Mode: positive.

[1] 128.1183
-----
111.0918: 1.00 C6H11N2+ (loss of NH3)
82.0656: 0.40 C5H8N+ (loss of CH6N2)
70.0657: 0.36 C4H8N+ (loss of C2H6N2)
128.1182: 0.20 C6H14N3+ precursor
86.0605: 0.12
100.0760: 0.11
85.0764: 0.11 C4H9N2+ (loss of C2H5N)
58.0658: 0.08 C3H8N+ (loss of C3H6N2)
59.0611: 0.08 C2H7N2+ (loss of C4H7N)
110.0240: 0.07
86.0968: 0.06 C5H12N+ (loss of CH2N2)
112.0953: 0.05
110.0603: 0.05
84.0813: 0.05 C5H10N+ (loss of CH4N2)
-----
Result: Ion formula C6H14N3+; adduct and structure open. (p = 1.00). It comes off at 8.9 min.

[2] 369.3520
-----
369.3510: 1.00 C27H45+ precursor
147.1168: 0.59 C11H15+
161.1327: 0.49 C12H17+
95.0859: 0.44 C7H11+
135.1167: 0.41 C10H15+
109.1015: 0.38 C8H13+
81.0705: 0.35 C6H9+
69.9737: 0.30
57.0706: 0.28 C4H9+
175.1479: 0.24 C13H19+
69.0704: 0.23 C5H9+
83.0859: 0.22 C6H11+
107.9671: 0.19
121.1012: 0.19 C9H13+
-----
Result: Ion formula C27H45+; adduct and structure open. Class: Steroids and steroid derivatives. (p = 1.00). It comes off at 8.9 min.

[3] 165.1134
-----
124.0870: 1.00 C6H10N3+ (loss of C2H3N)
165.1135: 0.91 C8H13N4+ precursor
148.0867: 0.59 C8H10N3+ (loss of NH3)
83.0608: 0.54 C4H7N2+ (loss of C4H6N2)
120.0808: 0.37
107.0606: 0.28 C6H7N2+ (loss of C2H6N2)
142.9668: 0.26
59.0611: 0.17 C2H7N2+
125.0822: 0.16 C5H9N4+ (loss of C3H4)
125.0710: 0.08
115.9642: 0.06
135.1043: 0.06
122.0714: 0.05 C6H8N3+ (loss of C2H5N)
84.0448: 0.05
-----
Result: Ion formula C8H13N4+; adduct and structure open. (p = 1.00). It comes off at 8.9 min.

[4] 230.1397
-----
230.1399: 1.00 C12H16N5+ precursor
124.0870: 0.06 C6H10N3+
148.0868: 0.04 C8H10N3+ (loss of C4H6N2)
189.1135: 0.02 C10H13N4+ (loss of C2H3N)
82.0656: 0.02 C5H8N+
58.0658: 0.01 C3H8N+
149.0814: 0.01 C7H9N4+ (loss of C5H7N)
107.0604: 0.01 C6H7N2+
69.9312: 0.01
212.2372: 0.01
184.8886: 0.01
-----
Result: Best ion formula, uncertain: C12H16N5+. (p = 0.67). It comes off at 9.0 min.

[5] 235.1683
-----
235.1689: 1.00 C15H23O2+ precursor
179.1066: 0.19 C11H15O2+ (loss of C4H8)
57.0706: 0.18 C4H9+
217.1947: 0.07
95.0857: 0.07 C7H11+
124.0867: 0.07
73.0289: 0.05 C3H5O2+
101.0600: 0.05 C5H9O2+
190.1592: 0.05
73.0654: 0.05 C4H9O+
105.0702: 0.03 C8H9+
109.1014: 0.03 C8H13+
81.0704: 0.03 C6H9+
113.0599: 0.03 C6H9O2+
-----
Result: C15H23O2+; most likely C15H22O2 as [M+H]+. No structure assigned. (p = 0.91). It comes off at 9.0 min.
Ranked candidates for C15H22O2 [M+H]+: 15% 3,5-Ditert-butyl-4-hydroxybenzaldehyde, CC(C)(C)c1cc(C=O)cc(C(C)(C)C)c1O | 4% 3,5-Di-tert-butylbenzoic acid, CC(C)(C)c1cc(C(=O)O)cc(C(C)(C)C)c1 | 81% something else

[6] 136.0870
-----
136.0868: 1.00 C7H10N3+ precursor
109.0762: 0.42 C6H9N2+ (loss of HCN)
91.0546: 0.28
95.0607: 0.22 C5H7N2+ (loss of C2H3N)
96.0686: 0.12
118.0652: 0.10
96.0559: 0.09 C4H6N3+ (loss of C3H4)
68.0500: 0.08 C4H6N+ (loss of C3H4N2)
119.0602: 0.06 C7H7N2+ (loss of NH3)
110.0716: 0.06 C5H8N3+ (loss of C2H2)
81.0703: 0.05 C6H9+ (loss of CHN3)
94.0657: 0.04 C6H8N+ (loss of CH2N2)
108.0808: 0.04
107.0730: 0.04
-----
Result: Ion formula C7H10N3+; adduct and structure open. (p = 0.98). It comes off at 9.0 min.

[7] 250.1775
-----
250.1778: 1.00 C13H25NNaO2+ precursor
59.0499: 0.20 C3H7O+
226.8968: 0.08
203.8811: 0.06
124.0870: 0.04
125.0904: 0.03
57.0706: 0.03 C4H9+
149.0227: 0.02
81.0704: 0.02 C6H9+
95.0858: 0.01 C7H11+
191.1796: 0.01
182.8948: 0.01
126.0945: 0.01
117.0908: 0.01 C6H13O2+
-----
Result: Ion formula C13H25NNaO2+; adduct and structure open. This ion alone may not settle the call. (p = 0.96). It comes off at 9.0 min.

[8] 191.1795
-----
135.1168: 1.00 C10H15+ (loss of C4H8)
121.1012: 0.41 C9H13+ (loss of C5H10)
107.0858: 0.37 C8H11+ (loss of C6H12)
191.1791: 0.36 C14H23+ precursor
149.0819: 0.35
133.0649: 0.34
150.1021: 0.23
83.0861: 0.20 C6H11+
151.0975: 0.19
105.0703: 0.16 C8H9+ (loss of C6H14)
119.0494: 0.16
119.0855: 0.16 C9H11+ (loss of C5H12)
149.1319: 0.16 C11H17+ (loss of C3H6)
110.0716: 0.15
-----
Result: Ion formula C14H23+; adduct and structure open. (p = 0.92). It comes off at 9.0 min.
Ranked candidates for C14H22 [M+H]+: 14% 3,5,7-Trimethyl-2E,4E,6E,8E-undecatetraene, CC=C(C)C=C(C)C=C(C)C=CCC | 86% something else

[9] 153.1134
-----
153.1132: 1.00 C7H13N4+ precursor
112.0872: 0.64 C5H10N3+ (loss of C2H3N)
112.0181: 0.49
111.0204: 0.31
110.0715: 0.24 C5H8N3+ (loss of C2H5N)
111.0918: 0.22 C6H11N2+ (loss of CH2N2)
89.0023: 0.20
136.0866: 0.19 C7H10N3+ (loss of NH3)
88.0046: 0.19
95.0607: 0.14 C5H7N2+ (loss of C2H6N2)
70.0657: 0.12 C4H8N+ (loss of C3H5N3)
85.0765: 0.09 C4H9N2+ (loss of C3H4N2)
100.0146: 0.09
113.0346: 0.08
-----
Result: Ion formula C7H13N4+; adduct and structure open. (p = 0.97). It comes off at 9.0 min.

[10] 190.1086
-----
190.1089: 1.00 C9H12N5+ precursor
149.0819: 0.37 C7H9N4+ (loss of C2H3N)
148.0866: 0.33 C8H10N3+ (loss of CH2N2)
135.1169: 0.20
149.0234: 0.18
173.0818: 0.17 C9H9N4+ (loss of NH3)
107.0606: 0.16 C6H7N2+ (loss of C3H5N3)
172.0866: 0.12
108.0558: 0.12 C5H6N3+ (loss of C4H6N2)
105.0700: 0.10
107.0858: 0.08
121.9662: 0.07
144.9819: 0.07
150.0899: 0.06 C7H10N4+•
-----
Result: Ion formula C9H12N5+; adduct and structure open. (p = 0.99). It comes off at 9.1 min.

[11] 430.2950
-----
214.1071: 1.00 C10H16NO4+
412.2841: 0.82 C26H38NO3+ (loss of H2O)
170.1174: 0.30 C9H16NO2+ (piece *c1c(O)c(C(C)CC)n(C)c1O)
182.1174: 0.23 C10H16NO2+
394.2737: 0.17 C26H36NO2+ (loss of 2 H2O)
413.2876: 0.13
340.2267: 0.12 C22H30NO2+ (loss of C4H10O2)
358.2372: 0.11 C22H32NO3+ (piece *C1C=CC2CC(C)CC(C)C2C1C(=O)c1c(O)c(C(C)CC)n(C)c1O)
161.1323: 0.09 C12H17+
430.2944: 0.09 C26H40NO4+ precursor
316.2265: 0.07 C20H30NO2+
196.0963: 0.07 C10H14NO3+ (piece *C(=O)c1c(O)c(C(C)CC)n(C)c1O)
196.1331: 0.06 C11H18NO2+
163.1480: 0.06 C12H19+
-----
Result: Level 2: C26H39NO4 | [M+H]+ | CC1OC1(C)C1C=CC2CC(C)CC(C)C2C1C(=O)c1c(O)c(C(C)CC)n(C)c1O. It comes off at 9.1 min.

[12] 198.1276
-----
91.0546: 1.00 C7H7+
74.0969: 0.23
198.1280: 0.14 C14H16N+ precursor
115.9641: 0.11
153.0907: 0.08
100.0760: 0.08
181.1007: 0.07 C14H13+ (loss of NH3)
83.0859: 0.05 C6H11+
69.0706: 0.05 C5H9+
180.1014: 0.04
142.0498: 0.04
106.0652: 0.04
92.0578: 0.04
125.0232: 0.03
-----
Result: Ion formula C14H16N+; adduct and structure open. (p = 1.00). It comes off at 9.1 min.

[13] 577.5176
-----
577.5170: 1.00 C37H69O4+ precursor
95.0858: 0.66 C7H11+
81.0704: 0.58 C6H9+
57.0706: 0.56 C4H9+
71.0861: 0.43 C5H11+
83.0859: 0.39 C6H11+
69.0705: 0.39 C5H9+
67.0548: 0.36 C5H7+
109.1014: 0.34 C8H13+
85.1016: 0.28 C6H13+
97.1015: 0.27 C7H13+
121.1013: 0.13 C9H13+
55.0550: 0.13 C4H7+
364.2281: 0.12
-----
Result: Best ion formula, uncertain: C37H69O4+. It comes off at 9.1 min.

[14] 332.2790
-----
135.1169: 1.00 C10H15+
91.0546: 0.66 C7H7+
191.1793: 0.50
95.0858: 0.44 C7H11+
240.2669: 0.36
153.1274: 0.33 C10H17O+
121.1015: 0.31 C9H13+
107.0857: 0.29 C8H11+
109.1013: 0.27 C8H13+
57.0706: 0.25 C4H9+
184.8889: 0.24
58.0658: 0.23
83.0859: 0.23 C6H11+
268.8731: 0.23
-----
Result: Ion formula C18H38NO4+; adduct and structure open. (p = 0.93). It comes off at 9.1 min.

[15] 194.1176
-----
194.1174: 1.00 C11H16NO2+ precursor
135.0440: 0.36 C8H7O2+ (loss of C3H9N)
58.0658: 0.14 C3H8N+
89.0601: 0.07
153.1132: 0.05
138.0660: 0.05
136.0868: 0.05
151.0977: 0.04
111.0920: 0.03
177.0541: 0.03
112.0871: 0.03
110.0715: 0.03
148.1116: 0.02 C10H14N+ (loss of CH2O2)
149.0597: 0.02 C9H9O2+ (loss of C2H7N)
-----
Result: Ion formula C11H16NO2+; adduct and structure open. (p = 1.00). It comes off at 9.1 min.
Ranked candidates for C11H16NO2 [M]+: 41% (4-carboxyphenyl)methyl-trimethylazanium, C[N+](C)(C)Cc1ccc(C(=O)O)cc1 | 59% something else

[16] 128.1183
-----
111.0919: 1.00 C6H11N2+ (loss of NH3)
70.0657: 0.38 C4H8N+ (loss of C2H6N2)
82.0656: 0.36 C5H8N+ (loss of CH6N2)
128.1182: 0.20 C6H14N3+ precursor
85.0765: 0.11 C4H9N2+ (loss of C2H5N)
86.0605: 0.10
59.0611: 0.10 C2H7N2+ (loss of C4H7N)
100.0761: 0.10
58.0658: 0.08 C3H8N+ (loss of C3H6N2)
110.0238: 0.06
86.0968: 0.06 C5H12N+ (loss of CH2N2)
55.0549: 0.05 C4H7+ (loss of C2H7N3)
110.0602: 0.05
112.0949: 0.05
-----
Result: Ion formula C6H14N3+; adduct and structure open. (p = 1.00). It comes off at 9.1 min.

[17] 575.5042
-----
575.5021: 1.00 C37H67O4+ precursor
95.0859: 0.77 C7H11+
81.0703: 0.76 C6H9+
57.0706: 0.53 C4H9+
67.0549: 0.47 C5H7+
363.2251: 0.47
71.0861: 0.37 C5H11+
109.1013: 0.37 C8H13+
83.0860: 0.24 C6H11+
85.1016: 0.21 C6H13+
69.0705: 0.21 C5H9+
123.1166: 0.17 C9H15+
93.0702: 0.16 C7H9+
97.1011: 0.15 C7H13+
-----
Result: C37H67O4+; most likely C37H68O5 as [M+H-H2O]+. No structure assigned. Class: Glycerolipids. (p = 0.94). It comes off at 9.1 min.

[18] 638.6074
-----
311.2937: 1.00 C20H39O2+
283.2628: 1.00 C18H35O2+
638.6089: 0.31 C40H80NO4+ precursor
284.2664: 0.10
312.2981: 0.10
71.0863: 0.06 C5H11+
80.9485: 0.03
-----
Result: Ion formula C40H80NO4+; adduct and structure open. (p = 0.95). It comes off at 9.2 min.

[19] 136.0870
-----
136.0866: 1.00 C7H10N3+ precursor
109.0762: 0.37 C6H9N2+ (loss of HCN)
95.0607: 0.23 C5H7N2+ (loss of C2H3N)
91.0546: 0.16
96.0686: 0.11
68.0501: 0.11 C4H6N+ (loss of C3H4N2)
96.0560: 0.09 C4H6N3+ (loss of C3H4)
118.0651: 0.06
110.0715: 0.05 C5H8N3+ (loss of C2H2)
119.0604: 0.05 C7H7N2+ (loss of NH3)
109.0109: 0.04
94.0657: 0.04 C6H8N+ (loss of CH2N2)
54.0346: 0.03 C3H4N+ (loss of C4H6N2)
80.0499: 0.03 C5H6N+ (loss of C2H4N2)
-----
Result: Ion formula C7H10N3+; adduct and structure open. (p = 1.00). It comes off at 9.2 min.

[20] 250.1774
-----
250.1778: 1.00 C13H25NNaO2+ precursor
59.0499: 0.29 C3H7O+
226.8971: 0.09
203.8810: 0.09
125.0906: 0.04
81.0703: 0.04 C6H9+
95.0858: 0.04 C7H11+
124.0867: 0.04
57.0706: 0.04 C4H9+
126.0941: 0.02
182.8947: 0.02
109.1012: 0.02 C8H13+
149.0234: 0.02
69.0706: 0.02 C5H9+
-----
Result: Ion formula C13H25NNaO2+; adduct and structure open. This ion alone may not settle the call. (p = 0.95). It comes off at 9.2 min.

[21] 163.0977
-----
163.0976: 1.00 C8H11N4+ precursor
122.0714: 0.32 C6H8N3+ (loss of C2H3N)
81.0452: 0.23 C4H5N2+ (loss of C4H6N2)
123.0792: 0.21 C6H9N3+•
54.0345: 0.20 C3H4N+
82.0530: 0.18
136.0866: 0.11 C7H10N3+ (loss of HCN)
140.0817: 0.10
105.0337: 0.05
135.1041: 0.04
121.0760: 0.04 C7H9N2+ (loss of CH2N2)
95.0608: 0.04 C5H7N2+ (loss of C3H4N2)
120.0558: 0.03 C6H6N3+ (loss of C2H5N)
146.0712: 0.03 C8H8N3+ (loss of NH3)
-----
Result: Ion formula C8H11N4+; adduct and structure open. (p = 1.00). It comes off at 9.2 min.

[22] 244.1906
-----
226.1800: 1.00 C13H24NO2+ (loss of H2O)
226.2154: 0.32
180.1743: 0.26 C12H22N+ (loss of CH2O2 + H2O)
163.1477: 0.16 C12H19+ (loss of CH7NO3)
83.0859: 0.14 C6H11+
107.9671: 0.12
81.0705: 0.12 C6H9+
233.9008: 0.12
184.8892: 0.12
95.0858: 0.11 C7H11+
202.1087: 0.10
107.0857: 0.09 C8H11+
181.1580: 0.09 C12H21O+ (loss of CH5NO2)
198.1853: 0.07 C12H24NO+ (loss of CH2O2)
-----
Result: C13H26NO3+; most likely C13H25NO3 as [M+H]+. No structure assigned. (p = 0.93). It comes off at 9.2 min.
Ranked candidates for C13H25NO3 [M+H]+: 21% 13-amino-13-oxotridecanoic acid, NC(=O)CCCCCCCCCCCC(=O)O (in silico) | 79% something else

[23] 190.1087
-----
190.1090: 1.00 C9H12N5+ precursor
149.0818: 0.44 C7H9N4+ (loss of C2H3N)
148.0867: 0.35 C8H10N3+ (loss of CH2N2)
173.0819: 0.20 C9H9N4+ (loss of NH3)
149.0231: 0.18
135.1166: 0.17
108.0558: 0.14 C5H6N3+ (loss of C4H6N2)
107.0605: 0.14 C6H7N2+ (loss of C3H5N3)
172.0864: 0.13
150.0896: 0.11 C7H10N4+•
121.9661: 0.08
122.0713: 0.08 C6H8N3+ (loss of C3H4N2)
163.0977: 0.08 C8H11N4+ (loss of HCN)
105.0702: 0.07
-----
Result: Ion formula C9H12N5+; adduct and structure open. (p = 0.99). It comes off at 9.3 min.

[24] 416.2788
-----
398.2688: 1.00 C25H36NO3+ (loss of H2O)
200.0916: 0.81 C9H14NO4+
156.1021: 0.27 C8H14NO2+
119.0855: 0.24 C9H11+
168.1011: 0.18
80.9482: 0.17
380.2592: 0.15 C25H34NO2+ (loss of 2 H2O)
399.2709: 0.13
344.2217: 0.12 C21H30NO3+ (loss of C4H8O)
161.1322: 0.12 C12H17+
89.0602: 0.11
326.2118: 0.10 C21H28NO2+ (loss of C4H10O2)
214.1077: 0.09 C10H16NO4+
73.0290: 0.09
-----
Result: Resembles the [M+H]+ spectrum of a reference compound (CCC(C)c1c(O)c(C(=O)C2C3C(C)CC(C)CC3C=CC2C2(C)OC2C)c(O)n1C, m/z 430.2952); the precursor differs by -CH2. Ion C25H38NO4+, neutral C25H37NO4. Likely change: one CH2 fewer (demethylated form or lower homolog). The scaffold is a hypothesis. It comes off at 9.3 min.

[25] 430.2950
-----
214.1071: 1.00 C10H16NO4+
412.2841: 0.80 C26H38NO3+ (loss of H2O)
170.1174: 0.28 C9H16NO2+ (piece *c1c(O)c(C(C)CC)n(C)c1O)
182.1174: 0.24 C10H16NO2+
394.2738: 0.17 C26H36NO2+ (loss of 2 H2O)
358.2372: 0.13 C22H32NO3+ (piece *C1C=CC2CC(C)CC(C)C2C1C(=O)c1c(O)c(C(C)CC)n(C)c1O)
413.2875: 0.12
340.2268: 0.11 C22H30NO2+ (loss of C4H10O2)
161.1323: 0.10 C12H17+
430.2948: 0.08 C26H40NO4+ precursor
196.0965: 0.08 C10H14NO3+ (piece *C(=O)c1c(O)c(C(C)CC)n(C)c1O)
163.1480: 0.07 C12H19+
316.2267: 0.07 C20H30NO2+
196.1330: 0.06 C11H18NO2+
-----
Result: C26H39NO4, [M+H]+, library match (level 2). SMILES Cn1c(O)c(C(=O)C2C3C(C)CC(C)CC3C=CC2C2(C)OC2C)c(O)c1C(C)CC. It comes off at 9.3 min.

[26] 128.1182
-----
111.0918: 1.00 C6H11N2+ (loss of NH3)
70.0657: 0.38 C4H8N+ (loss of C2H6N2)
128.1181: 0.16 C6H14N3+ precursor
82.0656: 0.15 C5H8N+ (loss of CH6N2)
85.0764: 0.12 C4H9N2+ (loss of C2H5N)
59.0610: 0.08 C2H7N2+ (loss of C4H7N)
86.0605: 0.05
112.0951: 0.05
100.0760: 0.05
58.0658: 0.04
86.0969: 0.03
84.0812: 0.03
-----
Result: Ion formula C6H14N3+; adduct and structure open. (p = 1.00). It comes off at 9.3 min.
Ranked candidates for C6H13N3 [M+H]+: 10% 2-(2-methyl-4,5-dihydroimidazol-1-yl)ethanamine, CC1=NCCN1CCN | 90% something else

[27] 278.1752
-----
278.1742: 1.00 C16H24NO3+ precursor
149.0232: 0.21 C8H5O3+
140.0342: 0.15 C6H6NO3+
59.0499: 0.09 C3H7O+
154.0495: 0.05 C7H8NO3+
57.0706: 0.04 C4H9+
182.0809: 0.03 C9H12NO3+ (loss of C7H12)
208.0965: 0.03 C11H14NO3+ (loss of C5H10)
97.1014: 0.03 C7H13+
233.1313: 0.02
87.0444: 0.02 C4H7O2+
166.0857: 0.02 C9H12NO2+
91.0543: 0.02 C7H7+
168.0648: 0.02 C8H10NO3+
-----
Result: C16H24NO3+; most likely C16H23NO3 as [M+H]+. No structure assigned. (p = 0.92). It comes off at 9.3 min.
Ranked candidates for C16H23NO3 [M+H]+: 7% Hypocrellutin A, CC1CC(C)C2c3c(ccn(O)c3=O)OC(C)(C1)C2C | 6% CC1CC(C)C2c3c(ccn(O)c3=O)OC(C)C2(C)C1 | 4% Cordypyridone B, C=CC1(C)CC(C)CC(C)C1c1c(O)ccn(O)c1=O | 83% something else

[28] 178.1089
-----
137.0821: 1.00 C6H9N4+ (loss of C2H3N)
119.0492: 0.88
178.1084: 0.50 C8H12N5+ precursor
136.0868: 0.47 C7H10N3+ (loss of CH2N2)
58.0658: 0.44 C3H8N+
155.9745: 0.31
88.0219: 0.30
95.0607: 0.25 C5H7N2+ (loss of C3H5N3)
110.0714: 0.25 C5H8N3+ (loss of C3H4N2)
91.0546: 0.16
161.0818: 0.11 C8H9N4+ (loss of NH3)
97.0400: 0.10
96.0559: 0.10 C4H6N3+ (loss of C4H6N2)
109.0761: 0.09 C6H9N2+ (loss of C2H3N3)
-----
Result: Ion formula C8H12N5+; adduct and structure open. (p = 0.93). It comes off at 9.3 min.

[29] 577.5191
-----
577.5172: 1.00 C37H69O4+ precursor
95.0858: 0.67 C7H11+
57.0706: 0.57 C4H9+
81.0703: 0.55 C6H9+
69.0704: 0.43 C5H9+
83.0859: 0.43 C6H11+
71.0861: 0.42 C5H11+
67.0548: 0.38 C5H7+
109.1014: 0.35 C8H13+
85.1016: 0.25 C6H13+
97.1014: 0.23 C7H13+
55.0549: 0.21 C4H7+
121.1011: 0.20 C9H13+
123.1171: 0.17 C9H15+
-----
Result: Best ion formula, uncertain: C37H69O4+. It comes off at 9.3 min.

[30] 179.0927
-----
137.0820: 1.00 C6H9N4+ (loss of C2H2O)
179.0928: 0.40 C8H11N4O+ precursor
119.0492: 0.31
155.9745: 0.25
95.0607: 0.20 C5H7N2+ (loss of C3H4N2O)
136.0867: 0.20 C7H10N3+ (loss of HNCO)
58.0658: 0.17 C3H8N+
138.1023: 0.16
110.0715: 0.14 C5H8N3+ (loss of C3H3NO)
97.0399: 0.13 C4H5N2O+ (loss of C4H6N2)
97.0763: 0.11 C5H9N2+ (loss of C3H2N2O)
96.0559: 0.09 C4H6N3+ (loss of C4H5NO)
162.1024: 0.08
161.0818: 0.07 C8H9N4+ (loss of H2O)
-----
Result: Ion formula C8H11N4O+; adduct and structure open. (p = 0.99). It comes off at 9.4 min.

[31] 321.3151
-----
321.3146: 1.00 C22H41O+ precursor
83.0859: 0.50 C6H11+
97.1015: 0.50 C7H13+
69.0704: 0.49 C5H9+
95.0859: 0.45 C7H11+
81.0703: 0.37 C6H9+
184.8886: 0.32
109.1013: 0.31 C8H13+
303.3044: 0.27 C22H39+ (loss of H2O)
57.0706: 0.23 C4H9+
111.1169: 0.20 C8H15+
121.1012: 0.19 C9H13+
67.0548: 0.17 C5H7+
123.1169: 0.17 C9H15+
-----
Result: Ion formula C22H41O+; adduct and structure open. (p = 1.00). It comes off at 9.4 min.

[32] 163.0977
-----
163.0976: 1.00 C8H11N4+ precursor
122.0714: 0.33 C6H8N3+ (loss of C2H3N)
81.0452: 0.24 C4H5N2+ (loss of C4H6N2)
123.0793: 0.23 C6H9N3+•
54.0346: 0.18 C3H4N+
82.0530: 0.18
136.0867: 0.12 C7H10N3+ (loss of HCN)
140.0817: 0.11
95.0607: 0.06 C5H7N2+ (loss of C3H4N2)
121.0761: 0.04 C7H9N2+ (loss of CH2N2)
121.0638: 0.03
146.0709: 0.03 C8H8N3+ (loss of NH3)
105.0337: 0.03
135.1042: 0.03
-----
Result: Ion formula C8H11N4+; adduct and structure open. (p = 1.00). It comes off at 9.4 min.

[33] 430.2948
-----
214.1071: 1.00 C10H16NO4+
412.2841: 0.80 C26H38NO3+ (loss of H2O)
170.1174: 0.31 C9H16NO2+ (piece *c1c(O)c(C(C)CC)n(C)c1O)
182.1174: 0.25 C10H16NO2+
394.2737: 0.17 C26H36NO2+ (loss of 2 H2O)
358.2371: 0.13 C22H32NO3+ (piece *C1C=CC2CC(C)CC(C)C2C1C(=O)c1c(O)c(C(C)CC)n(C)c1O)
340.2267: 0.12 C22H30NO2+ (loss of C4H10O2)
413.2875: 0.12
161.1322: 0.10 C12H17+
430.2945: 0.09 C26H40NO4+ precursor
316.2267: 0.07 C20H30NO2+
196.0965: 0.07 C10H14NO3+ (piece *C(=O)c1c(O)c(C(C)CC)n(C)c1O)
163.1479: 0.07 C12H19+
388.2841: 0.06 C24H38NO3+ (loss of C2H2O)
-----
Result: C26H39NO4, [M+H]+, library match (level 2). SMILES c1(C(C)CC)c(O)c(C(=O)C2C3C(C)CC(C)CC3C=CC2C2(C)OC2C)c(O)n1C. It comes off at 9.4 min.

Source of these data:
Instrument: Q Exactive
Preparation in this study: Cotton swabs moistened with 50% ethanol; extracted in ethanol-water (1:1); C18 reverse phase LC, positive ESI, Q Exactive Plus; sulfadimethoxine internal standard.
Run type: standard
Method: C18 positive ESI Q Exactive Plus
Dataset: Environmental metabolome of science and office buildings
